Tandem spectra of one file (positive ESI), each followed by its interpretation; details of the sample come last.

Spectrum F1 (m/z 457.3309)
+++, over 50%: m/z 149.0958 [C10H13O+], 185.1313 [C14H17+], 187.1482 [C14H19+]
++, 15 to 50%: m/z 109.1014 [C8H13+], 121.1017 [C9H13+], 145.1008 [C11H13+], 147.1177, 159.1149, 161.1311, 173.1315 [C13H17+], 175.1474 [C13H19+], 189.1643 [C14H21+], 193.1582 [C13H21O+], 199.1469 [C15H19+], 201.1627 [C15H21+], 217.1583 [C15H21O+], 231.1382 [C15H19O2+], 233.1530 [C15H21O2+], 327.2715, 411.3231 [C28H43O2+], 421.3093 [C29H41O2+], 439.3188 [C29H43O3+]
Best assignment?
The ion is C29H45O4+. RT 6.4 min.

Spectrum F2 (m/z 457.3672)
+++, over 50%: m/z 197.1179 [C11H17O3+], 211.1339
+, up to 15%: m/z 133.0985, 135.1168 [C10H15+], 157.0974, 159.1180, 161.1324 [C12H17+], 163.1521, 175.1523, 187.1502, 191.1438, 196.1114, 198.1219, 201.1667, 207.1731 [C14H23O+], 210.1295, 212.1381, 393.3123, 411.3269 [C28H43O2+], 441.2504, 454.3777, 455.3153
Identity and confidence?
The ion is C30H49O3+. RT 6.5 min.
Structure candidates for C30H48O3 [M+H]+, most likely first: Betulinic Acid, C=C(C)C1CCC2(C(=O)O)CCC3(C)C(CCC4C5(C)CCC(O)C(C)(C)C5CCC43C)C12 0.11 | Microfokienoxane a, CC1CCC23COC4(C=CC5C6(C)CCC(O)C(C)(C)C6CCC5(C)C4(C)CC2O)C3C1C 0.04 | CC1CCC2(OC=O)CCC3(C)C(=CCC4C5(C)CCC(O)C(C)(C)C5CCC43C)C2C1C 0.04 | something else 0.81

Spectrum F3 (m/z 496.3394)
+++, over 50%: m/z 184.0730 [C5H15NO4P+]
++, 15 to 50%: m/z 104.1067 [C5H14NO+]
+, up to 15%: m/z 86.0961, 98.9830, 124.9988 [C2H6O4P+], 185.0764, 258.1076, 313.2737, 314.2760, 478.3262, 479.3271, 496.3398 [C24H51NO7P+ precursor]
Identity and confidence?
Lipid: LPC 16:0 (C24H50NO7P, [M+H]+). RT 6.6 min.

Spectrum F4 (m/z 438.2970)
+++, over 50%: m/z 266.2838 [C18H36N+]
++, 15 to 50%: m/z 267.2867, 284.2947 [C18H38NO+]
+, up to 15%: m/z 142.0299, 155.0089, 159.1156, 175.1490, 177.1641, 187.1469, 189.1669, 211.1509, 285.2994, 364.2571, 365.2652, 420.2865, 438.3009 [C21H45NO6P+ precursor]
What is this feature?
Ion C21H45NO6P+, likely [M+H]+ of C21H44NO6P; structure open. Class: Glycerophospholipids. RT 6.6 min.

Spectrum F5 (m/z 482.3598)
+++, over 50%: m/z 184.0737 [C5H15NO4P+]
++, 15 to 50%: m/z 104.1070 [C5H14NO+], 124.9991 [C2H6O4P+], 482.3593 [C24H53NO6P+ precursor]
+, up to 15%: m/z 86.0963 [C5H12N+], 98.9827, 105.1106, 126.0026, 143.0096, 166.0622 [C5H13NO3P+], 181.0264, 185.0756, 186.0803, 188.0684, 197.1186, 240.0998, 241.1002, 464.3487, 480.3445
What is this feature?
C24H52NO6P, [M+H]+: LPC O-16:0 or an isomer (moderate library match). Class: ether lysophosphatidylcholine. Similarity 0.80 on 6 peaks. RT 6.7 min.

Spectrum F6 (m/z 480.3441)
+++, over 50%: m/z 184.0727 [C5H15NO4P+], 480.3445 [C24H51NO6P+ precursor]
++, 15 to 50%: m/z 104.1067 [C5H14NO+], 124.9984, 181.0266 [C5H10O5P+], 240.1004
+, up to 15%: m/z 86.0968 [C5H12N+], 97.1039, 107.1227, 165.0969, 182.0346, 183.0339, 184.1611, 185.0769, 187.1453, 197.1203, 203.1428, 241.1020, 253.1241, 300.0724, 363.3369, 417.3359
What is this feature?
Ion C24H51NO6P+, likely [M+H]+ of C24H50NO6P; structure open. RT 6.9 min.

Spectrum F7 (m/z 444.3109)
+++, over 50%: m/z 136.0749 [C8H10NO+], 165.0543 [C9H9O3+]
++, 15 to 50%: m/z 182.0820
+, up to 15%: m/z 91.0536 [C7H7+], 93.0696 [C7H9+], 107.0497, 107.0833, 119.0502, 119.0852 [C9H11+], 120.0511, 121.1002 [C9H13+], 123.0433 [C7H7O2+], 137.0794, 147.0442 [C9H7O2+], 147.1112, 148.0483, 149.0127, 149.0956, 166.0566, 183.0847, 371.1853, 442.3041
Identity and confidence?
[M+H]+ of FA 18:2 amide of tyrosine, C27H41NO4; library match, given at the level the spectrum supports. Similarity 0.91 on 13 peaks. RT 7.2 min.

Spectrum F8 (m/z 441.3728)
+++, over 50%: m/z 107.0858 [C8H11+], 109.1010 [C8H13+], 121.1021, 133.1007 [C10H13+], 135.1164 [C10H15+], 136.0758, 147.1166 [C11H15+], 149.1318 [C11H17+], 161.1325 [C12H17+], 163.1478 [C12H19+], 175.1477 [C13H19+], 177.1631 [C13H21+], 189.1641 [C14H21+], 203.1792 [C15H23+], 215.1796 [C16H23+], 229.1942 [C17H25+], 423.3613 [C30H47O+]
++, 15 to 50%: m/z 95.0859 [C7H11+], 119.0853 [C9H11+], 159.1165 [C12H15+], 187.1490, 201.1636 [C15H21+]
Annotation?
[M+H]+, C30H48O2, CC1(C)C=CC2(C)CCC3(C)C(=CCC4C5(C)CCC(O)C(C)(CO)C5CCC43C)C2C1, Soyaspongenol C [level 2]. (Lipids and lipid-like molecules > Prenol lipids). RT 7.3 min.

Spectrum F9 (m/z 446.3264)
+++, over 50%: m/z 136.0753 [C8H10NO+], 165.0547 [C9H9O3+]
++, 15 to 50%: m/z 147.0437 [C9H7O2+], 182.0811 [C9H12NO3+]
+, up to 15%: m/z 91.0543, 93.0692, 107.0840, 119.0503, 120.0553, 121.1016, 123.0438 [C7H7O2+], 124.0474, 137.0594, 137.0785, 148.0469, 151.0748 [C9H11O2+], 166.0577, 167.0406, 183.0858, 191.1064, 430.3449, 443.3358
Annotation?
The ion is C27H44NO4+. RT 7.6 min.

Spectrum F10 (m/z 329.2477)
+++, over 50%: m/z 91.0541 [C7H7+], 105.0697 [C8H9+], 117.0691 [C9H9+], 119.0856 [C9H11+], 131.0849 [C10H11+], 133.1013 [C10H13+], 143.0866, 145.1022, 147.1174 [C11H15+], 157.1012 [C12H13+], 159.1167 [C12H15+], 161.1318 [C12H17+], 173.1314 [C13H17+], 329.2473 [C22H33O2+ precursor]
++, 15 to 50%: m/z 93.0698 [C7H9+], 107.0863 [C8H11+], 121.1006 [C9H13+], 171.1173 [C13H15+], 175.1489, 183.1175 [C14H15+], 185.1305, 201.1646
Annotation?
The ion is C22H33O2+. RT 7.8 min.

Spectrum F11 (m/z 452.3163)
+++, over 50%: m/z 120.0806 [C8H10N+]
++, 15 to 50%: m/z 166.0854 [C9H12NO2+]
+, up to 15%: m/z 91.0544 [C7H7+], 93.0692 [C7H9+], 103.0525, 105.0701 [C8H9+], 119.0845 [C9H11+], 121.0840, 131.0482 [C9H7O+], 131.0852 [C10H11+], 133.1017 [C10H13+], 135.1189, 145.1015 [C11H13+], 147.1158 [C11H15+], 157.1046, 171.1196, 175.1466, 185.1327 [C14H17+], 189.1637 [C14H21+], 203.1787 [C15H23+], 287.2335, 450.3022
Identity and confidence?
[M+H]+ of FA 20:4 amide of phenylalanine, C29H41NO3; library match, given at the level the spectrum supports. RT 7.9 min.

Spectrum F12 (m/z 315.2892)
+++, over 50%: m/z 107.0856 [C8H11+], 121.1006 [C9H13+], 135.1158 [C10H15+], 149.1314 [C11H17+], 247.2419 [C18H31+], 265.2525 [C18H33O+]
++, 15 to 50%: m/z 79.0532 [C6H7+], 81.0714, 93.0696 [C7H9+], 95.0851 [C7H11+], 97.0656, 97.1020, 109.0999, 111.0815, 111.1161 [C8H15+], 122.1061, 136.1187, 153.1267 [C10H17O+], 163.1500, 191.1832, 195.1752, 266.2546
What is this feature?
Ion C19H39O3+, likely [M+H]+ of C19H38O3; structure open. Class: Fatty Acyls. RT 8.0 min.

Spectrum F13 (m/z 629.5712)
+++, over 50%: m/z 247.2422 [C18H31+], 265.2527 [C18H33O+], 297.2794 [C19H37O2+]
++, 15 to 50%: m/z 149.1316 [C11H17+], 298.2824
+, up to 15%: m/z 95.0872, 97.1006 [C7H13+], 111.1167 [C8H15+], 121.1009 [C9H13+], 123.1174 [C9H15+], 135.1161 [C10H15+], 139.1117 [C9H15O+], 153.1261 [C10H17O+], 163.1478 [C12H19+], 165.1635 [C12H21+], 167.1417, 177.1636 [C13H21+], 191.1797 [C14H23+], 199.1694, 205.1951 [C15H25+], 248.2450, 266.2557
What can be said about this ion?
The ion is C38H77O6+. Class: Fatty Acyls. RT 8.0 min.

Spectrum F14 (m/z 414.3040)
+++, over 50%: m/z 104.0524 [C4H10NS+], 133.0316 [C5H9O2S+], 150.0573 [C5H12NO2S+]
++, 15 to 50%: m/z 366.3002 [C22H40NO3+], 367.3036
+, up to 15%: m/z 93.0693 [C7H9+], 102.0529, 105.0510, 120.0779, 133.0984, 134.0358, 135.0301, 135.1171 [C10H15+], 149.1364, 152.0547, 185.0100, 189.0033, 203.0198, 207.0693, 320.2977, 321.3000, 337.1779
What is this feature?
C23H43NO3S, seen as [M+H]+: FA 18:1 amide of methionine. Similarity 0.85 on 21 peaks. RT 8.0 min.

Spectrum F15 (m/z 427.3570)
+++, over 50%: m/z 161.1331 [C12H17+], 175.1491, 177.1654, 189.1620, 201.1626 [C15H21+], 215.1800 [C16H23+]
++, 15 to 50%: m/z 105.0689 [C8H9+], 119.0848 [C9H11+], 133.1002 [C10H13+], 135.1158 [C10H15+], 147.1171 [C11H15+], 159.1174 [C12H15+], 163.1474 [C12H19+], 173.1310, 185.1331 [C14H17+], 187.1455, 203.1784 [C15H23+], 204.1821, 219.1752, 229.1979, 241.1949 [C18H25+], 409.3471 [C29H45O+]
Which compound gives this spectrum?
The ion is C29H47O2+. RT 8.2 min.

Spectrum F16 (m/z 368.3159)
+++, over 50%: m/z 140.0701 [C7H10NO2+], 368.3148 [C22H42NO3+ precursor]
++, 15 to 50%: m/z 122.0600 [C7H8NO+], 128.0703 [C6H10NO2+], 240.2681 [C16H34N+], 290.2833 [C20H36N+], 350.3065 [C22H40NO2+]
+, up to 15%: m/z 82.0700, 94.0657, 108.0787, 110.0609, 111.0428, 112.0760 [C6H10NO+], 129.0555, 129.0782, 141.0751, 154.0862 [C8H12NO2+], 291.2859, 304.3009, 308.2957 [C20H38NO+], 322.3102, 351.3114
What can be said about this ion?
The ion is C22H42NO3+. RT 8.4 min.

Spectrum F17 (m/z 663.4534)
+++, over 50%: m/z 495.2660 [C30H40O4P+], 551.3268 [C34H48O4P+]
++, 15 to 50%: m/z 383.1385 [C22H24O4P+], 439.2047, 496.2749 [C30H41O4P+•], 552.3328, 607.3914 [C38H56O4P+], 608.3984 [C38H57O4P+•]
+, up to 15%: m/z 174.0520, 175.0356, 184.8888, 244.8682, 300.0760, 322.9772, 327.0834, 384.1445, 440.2087, 496.4536, 497.2697, 553.3243, 661.0172, 663.4576 [C42H64O4P+ precursor]
Which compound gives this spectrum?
[M+H]+, C42H63O4P, CC(C)(C)c1ccc(OP(=O)(Oc2ccc(C(C)(C)C)cc2C(C)(C)C)Oc2ccc(C(C)(C)C)cc2C(C)(C)C)c(C(C)(C)C)c1, Tris(2,4-di-tert-butylphenyl)phosphate [level 2]. Belongs to Organic acids and derivatives > Organic phosphoric acids and derivatives. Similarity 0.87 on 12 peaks. RT 10.7 min.

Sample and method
Organism: Mus musculus
Acquired on: impact
Study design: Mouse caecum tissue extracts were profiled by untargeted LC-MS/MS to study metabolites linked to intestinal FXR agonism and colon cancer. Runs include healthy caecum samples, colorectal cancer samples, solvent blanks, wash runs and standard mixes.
Extract: methanol-water (1:1)
Health: healthy
Material: caecum tissue
Method: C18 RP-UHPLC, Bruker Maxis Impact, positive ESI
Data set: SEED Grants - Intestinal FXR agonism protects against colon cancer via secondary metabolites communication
